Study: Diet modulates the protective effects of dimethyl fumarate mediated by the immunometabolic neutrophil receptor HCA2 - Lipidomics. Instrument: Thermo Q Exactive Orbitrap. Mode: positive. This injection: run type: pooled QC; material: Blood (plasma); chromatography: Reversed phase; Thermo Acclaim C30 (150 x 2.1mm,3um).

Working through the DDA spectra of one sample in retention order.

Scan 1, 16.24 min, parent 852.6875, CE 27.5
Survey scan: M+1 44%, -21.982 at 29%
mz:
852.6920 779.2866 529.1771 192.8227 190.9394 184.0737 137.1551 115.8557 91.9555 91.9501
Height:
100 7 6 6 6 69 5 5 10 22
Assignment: Level 3: PC O-42:4 | C50H94NO7P | [M+H]+.
Annotated peaks: 852.6920 precursor; 190.9394 C4O7P+; 184.0737 C5H15NO4P+

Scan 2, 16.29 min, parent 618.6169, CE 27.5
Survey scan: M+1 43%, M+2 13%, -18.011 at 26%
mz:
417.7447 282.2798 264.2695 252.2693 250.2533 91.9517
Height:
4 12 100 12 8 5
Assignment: Cer 18:1;O2/23:0, C41H81NO3, [M+H-H2O]+; ceramide by its class-specific fragments.
Annotated peaks: 282.2798 C18H36NO+; 264.2695 C18H34N+; 252.2693 C17H34N+; 250.2533 C17H32N+

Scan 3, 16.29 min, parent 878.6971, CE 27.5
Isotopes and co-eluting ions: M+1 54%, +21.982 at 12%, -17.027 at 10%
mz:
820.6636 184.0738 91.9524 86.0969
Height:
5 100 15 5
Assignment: ether phosphatidylcholine; PC O-44:5; C52H96NO7P; [M+H]+.
Annotated peaks: 820.6636 C49H91NO6P+ loss of C3H6O; 184.0738 C5H15NO4P+; 86.0969 C5H12N+

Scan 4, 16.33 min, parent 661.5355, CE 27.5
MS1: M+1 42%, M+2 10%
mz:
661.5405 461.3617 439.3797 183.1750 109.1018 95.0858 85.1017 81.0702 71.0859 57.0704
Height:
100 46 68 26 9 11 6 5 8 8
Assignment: Ion formula probably C39H74NaO6+.
Annotated peaks: 661.5405 precursor; 461.3617 C27H50NaO4+; 183.1750 C12H23O+; 109.1018 C8H13+; 95.0858 C7H11+; 85.1017 C6H13+; 81.0702 C6H9+; 71.0859 C5H11+; 57.0704 C4H9+

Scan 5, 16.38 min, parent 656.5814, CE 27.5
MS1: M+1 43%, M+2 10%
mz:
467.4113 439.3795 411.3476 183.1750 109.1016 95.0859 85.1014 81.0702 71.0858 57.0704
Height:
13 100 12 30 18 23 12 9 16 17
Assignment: triacylglycerol; TG 36:0; C39H74O6; [M+NH4]+.
Annotated peaks: 467.4113 C29H55O4+; 439.3795 C27H51O4+; 411.3476 C25H47O4+; 183.1750 C12H23O+; 109.1016 C8H13+; 95.0859 C7H11+; 85.1014 C6H13+; 81.0702 C6H9+; 71.0858 C5H11+; 57.0704 C4H9+

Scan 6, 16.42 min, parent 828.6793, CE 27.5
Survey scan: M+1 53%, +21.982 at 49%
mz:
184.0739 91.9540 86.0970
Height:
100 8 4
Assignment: Level 3: PC O-40:2 | C48H94NO7P | [M+H]+.
Annotated peaks: 184.0739 C5H15NO4P+; 86.0970 C5H12N+

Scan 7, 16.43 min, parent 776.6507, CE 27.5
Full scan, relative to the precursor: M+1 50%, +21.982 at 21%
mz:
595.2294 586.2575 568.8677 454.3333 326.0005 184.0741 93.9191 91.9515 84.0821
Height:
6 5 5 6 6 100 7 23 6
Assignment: Level 3: PC O-36:0 | C44H90NO7P | [M+H]+.
Annotated peaks: 454.3333 C22H49NO6P+; 184.0741 C5H15NO4P+; 84.0821 C5H10N+

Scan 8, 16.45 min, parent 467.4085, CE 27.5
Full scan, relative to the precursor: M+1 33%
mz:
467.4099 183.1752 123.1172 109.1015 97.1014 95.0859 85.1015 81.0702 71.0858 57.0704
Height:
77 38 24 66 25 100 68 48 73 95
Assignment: Ion formula probably C29H55O4+.
Annotated peaks: 467.4099 precursor; 183.1752 C12H23O+; 123.1172 C9H15+; 109.1015 C8H13+; 97.1014 C7H13+; 95.0859 C7H11+; 85.1015 C6H13+; 81.0702 C6H9+; 71.0858 C5H11+; 57.0704 C4H9+

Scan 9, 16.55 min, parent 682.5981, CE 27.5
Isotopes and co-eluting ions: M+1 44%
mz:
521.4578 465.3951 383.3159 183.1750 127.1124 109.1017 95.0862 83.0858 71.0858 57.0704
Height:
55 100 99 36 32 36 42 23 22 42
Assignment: Level 3: TG 38:1 | C41H76O6 | [M+NH4]+.
Annotated peaks: 521.4578 C33H61O4+; 465.3951 C29H53O4+; 383.3159 C23H43O4+; 183.1750 C12H23O+; 127.1124 C8H15O+; 109.1017 C8H13+; 95.0862 C7H11+; 83.0858 C6H11+; 71.0858 C5H11+; 57.0704 C4H9+

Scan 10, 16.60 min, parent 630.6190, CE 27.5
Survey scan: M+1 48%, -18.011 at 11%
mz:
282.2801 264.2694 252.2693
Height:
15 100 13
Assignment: [M+H-H2O]+ of Cer 18:1;O2/24:1, C42H81NO3 (rule-based lipid annotation).
Annotated peaks: 282.2801 C18H36NO+; 264.2694 C18H34N+; 252.2693 C17H34N+

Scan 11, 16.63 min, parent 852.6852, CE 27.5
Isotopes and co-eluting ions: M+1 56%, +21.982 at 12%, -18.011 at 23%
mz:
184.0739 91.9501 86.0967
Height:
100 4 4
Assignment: Level 3: PC O-42:4 | C50H94NO7P | [M+H]+.
Annotated peaks: 184.0739 C5H15NO4P+; 86.0967 C5H12N+

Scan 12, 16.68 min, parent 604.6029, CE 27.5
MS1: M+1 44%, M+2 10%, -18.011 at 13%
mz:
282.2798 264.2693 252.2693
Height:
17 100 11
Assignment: Level 3: Cer 18:1;O2/22:0 | C40H79NO3 | [M+H-H2O]+.
Annotated peaks: 282.2798 C18H36NO+; 264.2693 C18H34N+; 252.2693 C17H34N+

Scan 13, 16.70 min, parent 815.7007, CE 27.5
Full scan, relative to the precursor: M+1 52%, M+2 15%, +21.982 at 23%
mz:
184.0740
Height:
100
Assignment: Lipid SM 42:1;O2 (C47H95N2O6P, [M+H]+); chains and positions are not fixed.
Annotated peaks: 184.0740 C5H15NO4P+

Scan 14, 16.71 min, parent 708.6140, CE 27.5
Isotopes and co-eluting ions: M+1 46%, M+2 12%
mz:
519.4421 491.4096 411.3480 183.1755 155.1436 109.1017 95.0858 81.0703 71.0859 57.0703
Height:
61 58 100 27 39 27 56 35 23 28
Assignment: Level 3: TG 40:2 | C43H78O6 | [M+NH4]+.
Annotated peaks: 519.4421 C33H59O4+; 491.4096 C31H55O4+; 411.3480 C25H47O4+; 183.1755 C12H23O+; 155.1436 C10H19O+; 109.1017 C8H13+; 95.0858 C7H11+; 81.0703 C6H9+; 71.0859 C5H11+; 57.0703 C4H9+

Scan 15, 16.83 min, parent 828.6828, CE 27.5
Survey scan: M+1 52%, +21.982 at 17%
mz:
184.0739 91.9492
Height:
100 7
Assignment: ether phosphatidylcholine; PC O-40:2; C48H94NO7P; [M+H]+.
Annotated peaks: 184.0739 C5H15NO4P+

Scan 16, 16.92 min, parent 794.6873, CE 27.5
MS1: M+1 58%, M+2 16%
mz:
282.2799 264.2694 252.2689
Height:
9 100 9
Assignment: Ion C48H92NO7+, likely [M+H-H2O]+ of C48H93NO8; structure open.
Annotated peaks: 282.2799 C18H36NO+; 264.2694 C18H34N+; 252.2689 C17H34N+

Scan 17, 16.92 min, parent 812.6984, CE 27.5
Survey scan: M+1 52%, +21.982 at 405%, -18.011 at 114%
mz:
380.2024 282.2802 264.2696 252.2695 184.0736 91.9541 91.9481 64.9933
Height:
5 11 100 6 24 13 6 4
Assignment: Level 3: HexCer 18:1;O2/24:0 | C48H93NO8 | [M+H]+. Double-bond positions are not determined.
Annotated peaks: 282.2802 C18H36NO+; 264.2696 C18H34N+; 252.2695 C17H34N+

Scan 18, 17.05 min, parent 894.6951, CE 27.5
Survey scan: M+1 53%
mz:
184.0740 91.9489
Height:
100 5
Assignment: PC 44:4, C52H96NO8P, [M+H]+; phosphatidylcholine by its class-specific fragments.
Annotated peaks: 184.0740 C5H15NO4P+

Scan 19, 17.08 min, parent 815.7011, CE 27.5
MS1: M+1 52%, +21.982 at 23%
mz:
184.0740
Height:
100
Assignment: Lipid SM 42:1;O2 (C47H95N2O6P, [M+H]+); chains and positions are not fixed.
Annotated peaks: 184.0740 C5H15NO4P+

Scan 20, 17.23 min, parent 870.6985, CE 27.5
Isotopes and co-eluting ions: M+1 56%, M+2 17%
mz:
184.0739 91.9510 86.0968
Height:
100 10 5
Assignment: Lipid: PC 42:2 (C50H96NO8P, [M+H]+).
Annotated peaks: 184.0739 C5H15NO4P+; 86.0968 C5H12N+

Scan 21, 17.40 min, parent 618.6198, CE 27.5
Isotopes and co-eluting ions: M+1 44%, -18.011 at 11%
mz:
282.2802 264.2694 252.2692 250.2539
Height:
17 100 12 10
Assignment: Head-group and chain ions give ceramide: Cer 18:1;O2/23:0, C41H81NO3, [M+H-H2O]+.
Annotated peaks: 282.2802 C18H36NO+; 264.2694 C18H34N+; 252.2692 C17H34N+; 250.2539 C17H32N+

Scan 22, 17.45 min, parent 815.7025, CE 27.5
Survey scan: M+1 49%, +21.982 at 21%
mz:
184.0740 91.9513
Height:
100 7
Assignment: Lipid: SM 42:1;O2 (C47H95N2O6P, [M+H]+).
Annotated peaks: 184.0740 C5H15NO4P+

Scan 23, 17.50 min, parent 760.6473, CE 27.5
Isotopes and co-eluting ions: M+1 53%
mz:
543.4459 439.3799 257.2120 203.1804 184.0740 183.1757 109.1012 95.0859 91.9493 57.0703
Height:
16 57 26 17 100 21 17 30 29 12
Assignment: triacylglycerol; TG 44:4; C47H82O6; [M+NH4]+.
Annotated peaks: 543.4459 C35H59O4+; 439.3799 C27H51O4+; 257.2120 C15H29O3+; 203.1804 C15H23+; 183.1757 C12H23O+; 109.1012 C8H13+; 95.0859 C7H11+; 57.0703 C4H9+

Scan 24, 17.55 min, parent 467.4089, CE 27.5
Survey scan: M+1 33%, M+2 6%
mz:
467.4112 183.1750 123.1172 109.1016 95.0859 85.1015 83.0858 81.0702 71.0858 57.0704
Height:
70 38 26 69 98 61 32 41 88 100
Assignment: Ion formula probably C29H55O4+.
Annotated peaks: 467.4112 precursor; 183.1750 C12H23O+; 123.1172 C9H15+; 109.1016 C8H13+; 95.0859 C7H11+; 85.1015 C6H13+; 83.0858 C6H11+; 81.0702 C6H9+; 71.0858 C5H11+; 57.0704 C4H9+

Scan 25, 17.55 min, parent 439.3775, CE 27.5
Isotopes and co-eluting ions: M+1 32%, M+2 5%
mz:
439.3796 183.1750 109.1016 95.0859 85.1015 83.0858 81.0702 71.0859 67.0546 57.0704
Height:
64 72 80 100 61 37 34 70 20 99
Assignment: The ion is C27H51O4+. Likely class: Glycerolipids. Co-elutes with 23, which gives this ion as a fragment: possibly formed in the source.
Annotated peaks: 439.3796 precursor; 183.1750 C12H23O+; 109.1016 C8H13+; 95.0859 C7H11+; 85.1015 C6H13+; 83.0858 C6H11+; 81.0702 C6H9+; 71.0859 C5H11+; 67.0546 C5H7+; 57.0704 C4H9+

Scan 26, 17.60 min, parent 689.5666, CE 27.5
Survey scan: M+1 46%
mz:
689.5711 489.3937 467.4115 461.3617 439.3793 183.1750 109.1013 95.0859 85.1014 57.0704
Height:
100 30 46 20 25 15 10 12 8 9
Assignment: Ion formula probably C41H78NaO6+.
Annotated peaks: 689.5711 precursor; 489.3937 C29H54NaO4+; 461.3617 C27H50NaO4+; 183.1750 C12H23O+; 109.1013 C8H13+; 95.0859 C7H11+; 85.1014 C6H13+; 57.0704 C4H9+

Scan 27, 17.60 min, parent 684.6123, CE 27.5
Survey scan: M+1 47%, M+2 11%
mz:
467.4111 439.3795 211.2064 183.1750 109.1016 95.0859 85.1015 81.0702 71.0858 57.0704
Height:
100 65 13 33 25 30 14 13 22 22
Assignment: triacylglycerol; TG 38:0; C41H78O6; [M+NH4]+.
Annotated peaks: 467.4111 C29H55O4+; 439.3795 C27H51O4+; 211.2064 C14H27O+; 183.1750 C12H23O+; 109.1016 C8H13+; 95.0859 C7H11+; 85.1015 C6H13+; 81.0702 C6H9+; 71.0858 C5H11+; 57.0704 C4H9+

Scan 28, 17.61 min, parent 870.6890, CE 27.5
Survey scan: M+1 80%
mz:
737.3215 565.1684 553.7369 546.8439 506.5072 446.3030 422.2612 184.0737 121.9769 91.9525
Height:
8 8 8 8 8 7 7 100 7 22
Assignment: Level 3: PC 42:2 | C50H96NO8P | [M+H]+. Sum composition; the individual chains are not resolved.
Annotated peaks: 446.3030 C23H45NO5P+; 184.0737 C5H15NO4P+

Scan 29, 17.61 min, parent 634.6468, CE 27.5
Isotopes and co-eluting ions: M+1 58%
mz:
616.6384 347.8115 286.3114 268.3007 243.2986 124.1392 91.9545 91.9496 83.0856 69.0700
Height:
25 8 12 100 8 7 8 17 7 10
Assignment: Ion C42H84NO2+, likely [M+H]+ of C42H83NO2; structure open.
Annotated peaks: 616.6384 C42H82NO+ loss of H2O; 286.3114 C18H40NO+; 268.3007 C18H38N+; 83.0856 C6H11+; 69.0700 C5H9+
Chance of each structure for C42H83NO2 [M+H]+: 30% N-[(2S,3R)-3-hydroxyoctadecan-2-yl]tetracos-15-enamide, CCCCCCCCC=CCCCCCCCCCCCCCC(=O)NC(C)C(O)CCCCCCCCCCCCCCC; 70% other

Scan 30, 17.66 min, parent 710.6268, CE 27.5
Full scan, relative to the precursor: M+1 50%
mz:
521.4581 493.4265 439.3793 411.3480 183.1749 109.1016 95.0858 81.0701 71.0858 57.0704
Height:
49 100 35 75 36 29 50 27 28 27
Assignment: [M+NH4]+ of TG 40:1, C43H80O6 (rule-based lipid annotation).
Annotated peaks: 521.4581 C33H61O4+; 493.4265 C31H57O4+; 439.3793 C27H51O4+; 411.3480 C25H47O4+; 183.1749 C12H23O+; 109.1016 C8H13+; 95.0858 C7H11+; 81.0701 C6H9+; 71.0858 C5H11+; 57.0704 C4H9+
